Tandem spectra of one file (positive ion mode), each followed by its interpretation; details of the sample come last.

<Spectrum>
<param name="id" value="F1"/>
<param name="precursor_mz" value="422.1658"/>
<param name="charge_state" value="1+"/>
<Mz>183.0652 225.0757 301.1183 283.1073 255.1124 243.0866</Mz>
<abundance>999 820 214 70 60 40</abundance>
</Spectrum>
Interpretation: Ion C17H28NO11+, likely [M+NH4]+ of C17H24O11; structure open. Class: Organooxygen compounds. It comes off at 210 s.
Fragment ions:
- 225.0757: C11H13O5+ (loss of C6H15NO6)
- 183.0652: C9H11O4+

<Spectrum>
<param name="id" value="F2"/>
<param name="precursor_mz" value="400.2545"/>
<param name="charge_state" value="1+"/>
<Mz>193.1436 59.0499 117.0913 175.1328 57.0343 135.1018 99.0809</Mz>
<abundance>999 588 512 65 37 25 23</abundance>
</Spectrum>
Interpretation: Unassigned. It comes off at 212 s.

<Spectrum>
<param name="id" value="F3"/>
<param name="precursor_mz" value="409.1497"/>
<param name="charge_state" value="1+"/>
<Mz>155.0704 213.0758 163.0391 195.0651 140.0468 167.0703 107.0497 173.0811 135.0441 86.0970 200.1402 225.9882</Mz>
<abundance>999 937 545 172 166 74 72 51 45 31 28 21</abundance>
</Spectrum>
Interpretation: Tentative composition C20H25O9+. It comes off at 217 s.
Fragment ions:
- 213.0758: C10H13O5+ (loss of C10H12O4)
- 195.0651: C10H11O4+
- 173.0811: C8H13O4+
- 167.0703: C9H11O3+
- 163.0391: C9H7O3+
- 155.0704: C8H11O3+
- 140.0468: C7H8O3+•
- 135.0441: C8H7O2+
- 107.0497: C7H7O+

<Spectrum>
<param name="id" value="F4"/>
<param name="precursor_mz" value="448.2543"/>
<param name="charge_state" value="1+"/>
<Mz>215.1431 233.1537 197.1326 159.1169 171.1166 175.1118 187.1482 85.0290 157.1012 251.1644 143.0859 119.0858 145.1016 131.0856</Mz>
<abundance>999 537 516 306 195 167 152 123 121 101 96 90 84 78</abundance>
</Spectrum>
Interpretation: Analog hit: Atractyloside A | CC(C)(OC1OC(CO)C(O)C(O)C1O)C1CCC(O)(CO)C2CC(=O)C(C)(O)C2C1 | [M+NH4]+ | delta -18.0106 | -H2O. (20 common, 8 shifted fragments) That gives C21H38NO9+. The link is tentative. It comes off at 219 s.
Fragment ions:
- 251.1644: C15H23O3+ (loss of C6H15NO6)
- 233.1537: C15H21O2+
- 215.1431: C15H19O+
- 197.1326: C15H17+
- 187.1482: C14H19+
- 159.1169: C12H15+
- 145.1016: C11H13+
- 143.0859: C11H11+
- 131.0856: C10H11+
- 119.0858: C9H11+
- 85.0290: C4H5O2+

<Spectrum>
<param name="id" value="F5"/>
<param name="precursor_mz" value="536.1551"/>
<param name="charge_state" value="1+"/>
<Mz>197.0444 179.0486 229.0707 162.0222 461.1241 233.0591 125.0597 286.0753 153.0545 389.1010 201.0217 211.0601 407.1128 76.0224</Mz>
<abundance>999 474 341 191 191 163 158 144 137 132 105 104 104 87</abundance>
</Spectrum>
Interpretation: Ion C20H30N3O12S+, likely [M+H]+ of C20H29N3O12S; structure open. Class: Carboxylic acids and derivatives. It comes off at 208 s.
Fragment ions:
- 461.1241: C18H25N2O10S+ (loss of C2H5NO2)
- 407.1128: C15H23N2O9S+ (loss of C5H7NO3)
- 389.1010: C15H21N2O8S+ (loss of C5H9NO4)
- 286.0753: C12H16NO5S+
- 229.0707: C10H13O6+
- 211.0601: C10H11O5+
- 201.0217: C8H9O4S+
- 197.0444: C9H9O5+
- 162.0222: C5H8NO3S+
- 153.0545: C8H9O3+
- 125.0597: C7H9O2+
- 76.0224: C2H6NS+

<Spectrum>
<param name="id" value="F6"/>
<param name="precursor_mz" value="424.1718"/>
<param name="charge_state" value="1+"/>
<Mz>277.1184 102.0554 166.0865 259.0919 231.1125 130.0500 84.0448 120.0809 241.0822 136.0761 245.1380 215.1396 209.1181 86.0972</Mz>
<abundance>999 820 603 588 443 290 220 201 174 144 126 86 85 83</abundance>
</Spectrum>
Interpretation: Ion C19H26N3O8+, likely [M+H]+ of C19H25N3O8; structure open. It comes off at 218 s.
Fragment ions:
- 277.1184: C14H17N2O4+ (loss of C5H9NO4)
- 259.0919: C10H15N2O6+ (loss of C9H11NO2)
- 245.1380: C12H21O5+ (loss of C7H5N3O3)
- 241.0822: C10H13N2O5+ (loss of C9H13NO3)
- 231.1125: C13H15N2O2+ (loss of C6H11NO6)
- 215.1396: C10H19N2O3+
- 209.1181: C12H17O3+
- 166.0865: C9H12NO2+
- 136.0761: C8H10NO+
- 130.0500: C5H8NO3+
- 120.0809: C8H10N+
- 102.0554: C4H8NO2+
- 86.0972: C5H12N+
- 84.0448: C4H6NO+
Chance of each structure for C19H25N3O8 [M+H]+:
- Glu-Glu-Phe, NC(CCC(=O)O)C(=O)NC(CCC(=O)O)C(=O)NC(Cc1ccccc1)C(=O)O (0.23)
- Glu-Phe-Glu, NC(CCC(=O)O)C(=O)NC(Cc1ccccc1)C(=O)NC(CCC(=O)O)C(=O)O (0.06)
- none of these (0.71)

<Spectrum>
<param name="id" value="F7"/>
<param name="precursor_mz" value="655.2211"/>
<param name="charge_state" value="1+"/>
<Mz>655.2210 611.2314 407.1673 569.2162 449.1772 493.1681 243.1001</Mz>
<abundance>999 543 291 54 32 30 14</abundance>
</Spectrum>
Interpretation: Ion C28H40NaO16+, likely [M+Na]+ of C28H40O16; structure open. It comes off at 214 s.
Fragment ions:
- 655.2210: C28H40NaO16+ (precursor)
- 611.2314: C27H40NaO14+ (loss of CO2)
- 493.1681: C22H30NaO11+ (loss of C6H10O5)
- 407.1673: C19H28NaO8+

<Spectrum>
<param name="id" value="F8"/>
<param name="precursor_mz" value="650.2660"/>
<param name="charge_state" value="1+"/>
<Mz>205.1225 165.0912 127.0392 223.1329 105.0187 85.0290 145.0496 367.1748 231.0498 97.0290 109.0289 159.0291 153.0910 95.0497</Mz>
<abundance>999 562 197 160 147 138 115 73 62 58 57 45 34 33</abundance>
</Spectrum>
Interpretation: Ion C28H44NO16+, likely [M+NH4]+ of C28H40O16; structure open. It comes off at 214 s.
Fragment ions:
- 367.1748: C19H27O7+
- 231.0498: C9H11O7+
- 223.1329: C13H19O3+
- 205.1225: C13H17O2+
- 165.0912: C10H13O2+
- 159.0291: C6H7O5+
- 145.0496: C6H9O4+
- 127.0392: C6H7O3+
- 109.0289: C6H5O2+
- 105.0187: C3H5O4+
- 97.0290: C5H5O2+
- 85.0290: C4H5O2+

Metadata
Source given for the study: Viridiplantae
Mass spectrometer: Orbitrap Fusion
Sample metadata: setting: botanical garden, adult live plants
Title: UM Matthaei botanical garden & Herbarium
